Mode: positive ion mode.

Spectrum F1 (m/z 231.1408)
[55.0545, 89] C4H7+; [61.0108, 69] C2H5S+; [69.0699, 145] C5H9+; [81.0698, 110] C6H9+; [83.0854, 305] C6H11+; [97.1010, 91] C7H13+; [147.1166, 90] C11H15+; [149.1324, 100] C11H17+;
[203.1462, 102] C11H23OS+; [231.1404, 1000] C12H23O2S+ (precursor)
Call: Composition C12H23O2S+; not identified further. Retention time: 12.4 min.

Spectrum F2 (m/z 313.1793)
[173.1320, 165] C13H17+; [201.1270, 532] C14H17O+; [243.1380, 75] C16H19O2+; [253.1210, 101] C17H17O2+; [267.1745, 100] C19H23O+; [271.1321, 83] C17H19O3+; [277.1579, 66] C20H21O+; [285.1833, 79];
[295.1693, 459] C20H23O2+; [313.1799, 1000] C20H25O3+ (precursor)
Call: Composition C20H25O3+; not identified further. Retention time: 12.4 min.

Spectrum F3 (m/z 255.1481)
[69.0700, 25] C5H9+; [95.0857, 46] C7H11+; [121.0647, 29] C8H9O+; [130.0650, 230] C9H8N+; [138.0913, 60] C8H12NO+; [185.1072, 360] C12H13N2+; [199.1226, 176] C13H15N2+; [219.1376, 27];
[237.1643, 29]; [255.1489, 1000] C16H19N2O+ (precursor)
Call: Composition C16H19N2O+; not identified further. Retention time: 12.4 min.

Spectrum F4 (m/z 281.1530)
[92.0806, 27]; [107.0489, 206] C7H7O+; [121.0644, 36]; [133.0646, 1000] C9H9O+; [145.0648, 22]; [147.0802, 445] C10H11O+; [161.0958, 78] C11H13O+; [173.0959, 90] C12H13O+;
[187.1118, 198] C13H15O+; [281.1496, 164]
Call: Composition C19H21O2+; not identified further. Retention time: 12.4 min.

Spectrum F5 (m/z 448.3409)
[255.2111, 35]; [273.2208, 146] C19H29O+; [383.2962, 38]; [401.3033, 21]; [430.3308, 1000] C27H44NO3+; [430.3899, 24]; [448.3442, 439] C27H46NO4+ (precursor)
Call: Composition C27H46NO4+; not identified further. Retention time: 12.4 min.

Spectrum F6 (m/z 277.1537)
[81.0698, 44] C6H9+; [93.0696, 52] C7H9+; [95.0855, 53] C7H11+; [109.1010, 43] C8H13+; [121.1011, 105] C9H13+; [135.1166, 88] C10H15+; [149.1323, 49] C11H17+; [217.1344, 45];
[231.1494, 208] C14H19N2O+; [259.1437, 1000] C15H19N2O2+
Call: Composition C15H21N2O3+; not identified further. Retention time: 12.5 min.

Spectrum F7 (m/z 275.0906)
[81.0698, 85] C6H9+; [95.0854, 94] C7H11+; [121.1010, 78]; [133.1013, 125]; [137.0595, 506] C8H9O2+; [147.0438, 359] C9H7O2+; [147.1162, 108]; [150.0912, 594];
[165.0545, 1000] C9H9O3+; [257.1905, 103]
Call: C15H15O5+; most likely C15H14O5 as [M+H]+. No structure assigned. Retention time: 12.6 min.

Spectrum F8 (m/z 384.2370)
[114.0548, 90] C5H8NO2+; [160.0601, 236] C6H10NO4+; [196.1327, 104] C11H18NO2+; [208.0268, 63]; [250.1434, 77] C14H20NO3+; [268.1537, 70] C14H22NO4+; [320.2206, 127] C19H30NO3+; [348.2165, 439] C20H30NO4+;
[366.2265, 1000] C20H32NO5+; [384.2367, 333] C20H34NO6+ (precursor)
Call: C20H34NO6+; most likely C20H33NO6 as [M+H]+. No structure assigned. Retention time: 12.7 min.

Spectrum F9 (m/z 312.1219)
[107.0490, 1000] C7H7O+; [118.0647, 24]; [128.1069, 35]; [130.0648, 59] C9H8N+; [160.0755, 201] C10H10NO+; [188.0701, 182] C11H10NO2+; [206.0808, 855] C11H12NO3+; [294.2066, 48];
[294.2410, 37]; [312.1222, 88] C18H18NO4+ (precursor)
Call: C18H18NO4+; most likely C18H17NO4 as [M+H]+. No structure assigned. Retention time: 12.7 min.

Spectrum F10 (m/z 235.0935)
[93.0697, 80] C7H9+; [107.0853, 45] C8H11+; [119.0854, 43] C9H11+; [121.1011, 79] C9H13+; [137.0596, 186] C8H9O2+; [189.1635, 67]; [199.1481, 49]; [217.1224, 45];
[217.1585, 104]; [235.0937, 1000] C11H16NaO4+ (precursor)
Call: Composition C11H16NaO4+; not identified further. This ion alone may not settle the call. Retention time: 12.7 min.

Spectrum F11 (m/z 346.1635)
[92.0822, 55]; [226.1221, 772] C15H16NO+; [244.1328, 1000] C15H18NO2+; [270.1117, 352] C16H16NO3+; [282.1478, 56] C18H20NO2+; [284.1267, 186] C17H18NO3+; [302.1383, 95] C17H20NO4+; [302.8945, 54];
[305.0984, 56]; [328.1567, 47]
Call: Best ion formula, uncertain: C19H24NO5+. Retention time: 12.8 min.

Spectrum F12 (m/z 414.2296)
[204.1047, 203] C9H18NO2S+; [223.1322, 157] C13H19O3+; [228.1045, 387] C11H18NO2S+; [242.1204, 208] C12H20NO2S+; [288.1265, 382] C13H22NO4S+; [293.2104, 1000] C18H29O3+; [325.1816, 263] C18H29O3S+; [342.1724, 250] C17H28NO4S+;
[396.2195, 452] C21H34NO4S+; [414.2280, 653] C21H36NO5S+ (precursor)
Call: C21H36NO5S+; most likely C21H35NO5S as [M+H]+. No structure assigned. Retention time: 12.8 min.

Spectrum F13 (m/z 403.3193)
[107.0851, 255] C8H11+; [121.1010, 236] C9H13+; [129.0908, 529] C7H13O2+; [135.1166, 313] C10H15+; [147.1166, 289] C11H15+; [159.1168, 319] C12H15+; [255.2111, 244] C19H27+; [367.2979, 434] C26H39O+;
[385.3083, 1000] C26H41O2+; [403.3205, 765] C26H43O3+ (precursor)
Call: Composition C26H43O3+; not identified further. Retention time: 12.9 min.

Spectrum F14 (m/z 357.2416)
[213.1268, 69] C15H17O+; [229.1212, 61]; [229.1586, 55] C16H21O+; [239.1417, 73] C17H19O+; [279.1734, 69]; [303.2087, 54]; [311.2360, 66] C22H31O+; [321.2207, 387] C23H29O+;
[339.2309, 875] C23H31O2+; [357.2409, 1000] C23H33O3+ (precursor)
Call: Level 3: related to the [M+H-H2O]+ ion of 12-Ketolithocholic acid, CC(CCC(=O)O)C1CCC2C3CCC4CC(O)CCC4(C)C3CC(=O)C12C, with -CH4 (-16.0313 Da). (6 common, 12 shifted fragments) That gives C23H33O3+. Treat the relationship as a lead only. Retention time: 13.0 min.

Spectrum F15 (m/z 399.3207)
[70.0651, 477] C4H8N+; [81.0699, 133] C6H9+; [184.0734, 421] C9H12O4+•; [264.2680, 158] C18H34N+; [316.2627, 177] C21H34NO+; [334.2723, 211] C21H36NO2+; [336.2254, 152]; [358.1250, 147];
[363.3005, 1000] C22H39N2O2+; [381.3125, 400]
Call: Formula only (level 4): C22H42N2O4, [M+H]+. Retention time: 13.0 min.

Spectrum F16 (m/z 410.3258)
[92.0804, 237]; [126.0913, 286] C7H12NO+; [194.1176, 181] C11H16NO2+; [254.1428, 261]; [273.1595, 214]; [330.2811, 197]; [350.2384, 366]; [357.2779, 584] C24H37O2+;
[374.3036, 1000] C24H40NO2+; [392.3140, 991] C24H42NO3+
Call: Composition C24H44NO4+; not identified further. Retention time: 13.1 min.

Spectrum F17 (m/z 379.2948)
[72.0807, 243] C4H10N+; [175.0748, 39]; [227.1783, 36]; [245.1893, 85] C17H25O+; [255.1736, 55]; [273.1844, 124]; [290.2112, 94] C18H28NO2+; [344.2575, 423] C22H34NO2+;
[361.2840, 1000] C22H37N2O2+; [379.2949, 262] C22H39N2O3+ (precursor)
Call: C22H39N2O3+; most likely C22H38N2O3 as [M+H]+. No structure assigned. Retention time: 13.1 min.

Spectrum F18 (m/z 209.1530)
[67.0543, 307] C5H7+; [81.0698, 581] C6H9+; [83.0855, 207] C6H11+; [93.0698, 199] C7H9+; [95.0854, 575] C7H11+; [107.0854, 340] C8H11+; [173.1321, 310] C13H17+; [181.1779, 497];
[191.1435, 270] C13H19O+; [209.1530, 1000] C13H21O2+ (precursor)
Call: Composition C13H21O2+; not identified further. Retention time: 13.1 min.

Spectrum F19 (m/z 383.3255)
[70.0652, 87] C4H8N+; [72.0807, 210] C4H10N+; [95.0854, 65] C7H11+; [109.1009, 50] C8H13+; [321.2037, 112]; [347.2201, 68]; [348.2883, 576] C22H38NO2+; [365.1923, 52];
[365.3160, 1000] C22H41N2O2+; [383.3310, 182]
Call: C22H43N2O3+; most likely C22H42N2O3 as [M+H]+. No structure assigned. Retention time: 13.1 min.

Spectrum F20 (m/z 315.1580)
[123.0436, 106] C7H7O2+; [149.0595, 118] C9H9O2+; [179.0700, 136] C10H11O3+; [217.0852, 591] C13H13O3+; [255.1120, 104]; [269.1536, 138] C18H21O2+; [297.1203, 123]; [297.1482, 417] C19H21O3+;
[297.2212, 124]; [315.1585, 1000] C19H23O4+ (precursor)
Call: Composition C19H23O4+; not identified further. Retention time: 13.2 min.

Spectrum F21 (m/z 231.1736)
[91.0540, 113] C7H7+; [117.0697, 115] C9H9+; [119.0853, 77] C9H11+; [131.0851, 171] C10H11+; [133.1007, 101] C10H13+; [147.1165, 85] C11H15+; [157.1009, 74] C12H13+; [171.1160, 69] C13H15+;
[213.1632, 253] C16H21+; [231.1738, 1000] C16H23O+ (precursor)
Call: Composition C16H23O+; not identified further. Retention time: 13.3 min.

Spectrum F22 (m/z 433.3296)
[71.0855, 200] C5H11+; [85.1011, 151] C6H13+; [95.0853, 127] C7H11+; [109.1011, 218] C8H13+; [253.1930, 195]; [379.2996, 274] C27H39O+; [397.3122, 439]; [415.2078, 134];
[415.3212, 1000] C27H43O3+; [433.3324, 452] C27H45O4+ (precursor)
Call: Composition C27H45O4+; not identified further. Retention time: 13.3 min.

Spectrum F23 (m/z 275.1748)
[81.0699, 28]; [122.0962, 295] C8H12N+; [126.0910, 23]; [133.1011, 29]; [147.1167, 32]; [150.0911, 1000] C9H12NO+; [159.1169, 23]; [247.1438, 134] C14H19N2O2+;
[257.1895, 36]
Call: Composition C16H23N2O2+; not identified further. Retention time: 13.3 min.

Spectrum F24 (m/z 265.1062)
[145.1010, 165] C11H13+; [165.0543, 523] C9H9O3+; [191.1066, 444] C12H15O2+; [205.0855, 1000] C12H13O3+; [219.1013, 920] C13H15O3+; [223.0962, 424] C12H15O4+; [237.1118, 280] C13H17O4+; [247.0954, 594] C14H15O4+;
[247.1686, 249]; [265.1069, 432] C14H17O5+ (precursor)
Call: Composition C14H17O5+; not identified further. Retention time: 13.4 min.

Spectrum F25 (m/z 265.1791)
[81.0698, 177] C6H9+; [95.0854, 258] C7H11+; [109.1011, 202] C8H13+; [139.0753, 1000] C8H11O2+; [153.0908, 613] C9H13O2+; [205.0857, 392]; [219.1012, 277]; [247.0960, 171];
[247.1689, 188] C16H23O2+; [265.1792, 690] C16H25O3+ (precursor)
Call: Composition C16H25O3+; not identified further. Retention time: 13.4 min.

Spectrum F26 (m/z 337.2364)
[81.0698, 142] C6H9+; [95.0855, 162] C7H11+; [109.1012, 168] C8H13+; [121.1010, 127] C9H13+; [273.2201, 165] C19H29O+; [291.2319, 171] C19H31O2+; [296.2556, 261]; [301.2144, 185];
[319.2273, 446] C20H31O3+; [337.2378, 1000] C20H33O4+ (precursor)
Call: Composition C20H33O4+; not identified further. Retention time: 13.4 min.
Chance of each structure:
- CC1CCC2(CO)C(C(=O)O)=CCCC2C1(C)CCC(CO)CCO as [M+H-H2O]+ (4%)
- Dihydroagathic acid, C=C1CCC2C(C)(C(=O)O)CCCC2(C)C1CCC(C)CC(=O)O as [M+H]+ (4%)
- CC1(C(=O)O)CCCC2(C)C3CCC4CC3(CCC12)CC4(O)CO as [M+H]+ (3%)
- C=C1CCC2C(C)(C(=O)O)CCCC2(C)C1CCC(=CCO)CO as [M+H]+ (3%)
- not listed (86%)

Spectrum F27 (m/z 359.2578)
[95.0854, 55] C7H11+; [107.0854, 52] C8H11+; [159.1168, 50] C12H15+; [213.1273, 57] C15H17O+; [231.1373, 56] C15H19O2+; [247.1690, 52] C16H23O2+; [323.2361, 166] C23H31O+; [341.2108, 70];
[341.2466, 1000] C23H33O2+; [359.2579, 246] C23H35O3+ (precursor)
Call: Composition C23H35O3+; not identified further. Retention time: 13.4 min.

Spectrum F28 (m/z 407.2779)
[243.1374, 217]; [307.2413, 316] C23H31+; [325.2509, 193] C23H33O+; [335.2364, 258] C24H31O+; [343.2623, 102] C23H35O2+; [353.2466, 952] C24H33O2+; [361.2740, 184] C23H37O3+; [371.2574, 1000] C24H35O3+;
[389.2681, 400] C24H37O4+; [407.2816, 164] C24H39O5+ (precursor)
Call: C24H39O5+; most likely C24H38O5 as [M+H]+. No structure assigned. Retention time: 13.5 min.
Chance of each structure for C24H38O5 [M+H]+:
- 3alpha,12beta-Dihydroxy-11-oxo-5beta-cholan-24-oic Acid, CC(CCC(=O)O)C1CCC2C3CCC4CC(O)CCC4(C)C3C(=O)C(O)C12C (5%)
- 3-alpha-7-beta-12-keto, CC(CCC(=O)O)C1CCC2C3C(O)CC4CC(O)CCC4(C)C3CC(=O)C12C (5%)
- 3alpha,9alpha-Dihydroxy-11-oxo-5beta-cholan-24-oic Acid, CC(CCC(=O)O)C1CCC2C3CCC4CC(O)CCC4(C)C3(O)C(=O)CC12C (4%)
- CC(CCC(=O)O)C1CCC2C3C(O)C(=O)C4CC(O)CCC4(C)C3CCC12C (3%)
- not listed (83%)

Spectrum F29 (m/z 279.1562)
[67.0543, 75] C5H7+; [81.0698, 134] C6H9+; [95.0854, 137] C7H11+; [109.1007, 71] C8H13+; [121.1007, 38] C9H13+; [123.1168, 50] C9H15+; [135.1164, 34] C10H15+; [137.1324, 38] C10H17+;
[251.0811, 128]; [279.1561, 1000] C14H24NaO4+ (precursor)
Call: Composition C14H24NaO4+; not identified further. This ion alone may not settle the call. Retention time: 13.6 min.

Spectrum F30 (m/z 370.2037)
[95.0853, 42] C7H11+; [116.0704, 139] C5H10NO2+; [132.0112, 281] C4H6NO2S+; [184.0732, 82] C9H12O4+•; [189.1633, 66] C14H21+; [192.0320, 87] C6H10NO4S+; [264.1776, 76] C16H26NS+; [310.1829, 426] C17H28NO2S+;
[324.1985, 305] C18H30NO2S+; [370.2038, 1000] C19H32NO4S+ (precursor)
Call: C19H32NO4S+; most likely C19H31NO4S as [M+H]+. No structure assigned. Retention time: 13.6 min.

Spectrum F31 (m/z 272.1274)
[58.0652, 19]; [70.0651, 16]; [72.0807, 14]; [98.0599, 42] C5H8NO+; [104.0704, 41]; [135.0438, 153] C8H7O2+; [173.0593, 22] C11H9O2+; [201.0542, 696] C12H9O3+;
[272.1274, 1000] C16H18NO3+ (precursor)
Call: [M+H]+ of C16H17NO3. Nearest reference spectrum Piperyline, O=C(C=CC=Cc1ccc2c(c1)OCO2)N1CCCC1; the fit is partial, so an isomer is as likely. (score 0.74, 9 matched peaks). Retention time: 13.7 min.

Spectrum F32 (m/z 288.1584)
[84.0805, 31]; [86.0962, 29]; [112.0751, 50] C6H10NO+; [137.0595, 91] C8H9O2+; [152.1060, 29]; [174.1357, 55]; [203.0699, 1000] C12H11O3+; [270.1931, 62];
[270.2783, 26]; [288.1589, 885] C17H22NO3+ (precursor)
Call: Composition C17H22NO3+; not identified further. Likely class: Phenols. Retention time: 13.7 min.

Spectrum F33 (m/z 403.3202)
[95.0853, 89] C7H11+; [129.0909, 169] C7H13O2+; [145.1011, 86] C11H13+; [159.1168, 84] C12H15+; [213.1638, 85] C16H21+; [253.1944, 144]; [349.2884, 144] C26H37+; [367.2986, 171] C26H39O+;
[385.3093, 1000] C26H41O2+; [403.3198, 231] C26H43O3+ (precursor)
Call: Composition C26H43O3+; not identified further. Retention time: 13.7 min.

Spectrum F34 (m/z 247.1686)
[92.0794, 108]; [107.0489, 381] C7H7O+; [121.0646, 1000] C8H9O+; [121.1011, 104] C9H13+; [133.0645, 320] C9H9O+; [147.0803, 339] C10H11O+; [149.0597, 999] C9H9O2+; [159.0804, 194] C11H11O+;
[229.1580, 239] C16H21O+; [247.1687, 891] C16H23O2+ (precursor)
Call: Composition C16H23O2+; not identified further. Retention time: 13.8 min.

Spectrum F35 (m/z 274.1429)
[57.0700, 21] C4H9+ (*CC(C)C); [135.0439, 519] C8H7O2+; [143.0489, 21] C10H7O+; [145.0647, 29] C10H9O+; [173.0592, 48] C11H9O2+ (*C=CC=Cc1ccc2c(c1)OCO2); [175.0752, 35] C11H11O2+ (*C=CC=Cc1ccc2c(c1)OCO2); [201.0543, 932] C12H9O3+ (*C(=O)C=CC=Cc1ccc2c(c1)OCO2); [206.1173, 25] C12H16NO2+;
[274.1431, 1000] C16H20NO3+ (precursor)
Call: Piperlonguminine, C16H19NO3, [M+H]+, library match (level 2). SMILES O1COc2ccc(C=CC=CC(=O)NCC(C)C)cc21. Retention time: 13.8 min.

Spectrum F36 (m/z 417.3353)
[95.0855, 78] C7H11+; [109.1012, 73] C8H13+; [145.1007, 91] C11H13+; [184.0731, 296]; [227.1785, 71] C17H23+; [253.1955, 75]; [363.3043, 78] C27H39+; [381.3143, 208] C27H41O+;
[399.3252, 1000] C27H43O2+; [417.3366, 247] C27H45O3+ (precursor)
Call: Composition C27H45O3+; not identified further. Retention time: 13.9 min.

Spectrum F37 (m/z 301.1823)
[81.0698, 221] C6H9+; [95.0853, 280] C7H11+; [169.1041, 476] C10H17S+; [181.0680, 222]; [187.1479, 211] C14H19+; [189.1639, 186] C14H21+; [199.0783, 481] C10H15O2S+; [227.1788, 188];
[283.1724, 1000] C16H27O2S+; [301.1815, 941] C16H29O3S+ (precursor)
Call: The ion is best explained as C16H29O3S+. Retention time: 13.9 min.

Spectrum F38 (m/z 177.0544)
[81.0696, 44]; [92.0806, 30]; [93.0698, 31]; [95.0854, 32]; [98.9840, 540]; [107.0855, 53]; [121.1012, 78]; [135.9264, 41];
[149.0231, 1000] C8H5O3+; [153.9364, 134]
Call: Composition C10H9O3+; not identified further. Retention time: 14.0 min.
Chance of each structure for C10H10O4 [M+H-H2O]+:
- Monoethyl phthalate, CCOC(=O)c1ccccc1C(=O)O (26%)
- not listed (74%)

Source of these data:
Organism: Homo sapiens
Material: stool
Method: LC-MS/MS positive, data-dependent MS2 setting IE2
Treatment: vegan diet
Extract: wet
Project: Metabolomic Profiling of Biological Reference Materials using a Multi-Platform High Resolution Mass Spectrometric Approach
Keywords: Metabolomics, Biofluid
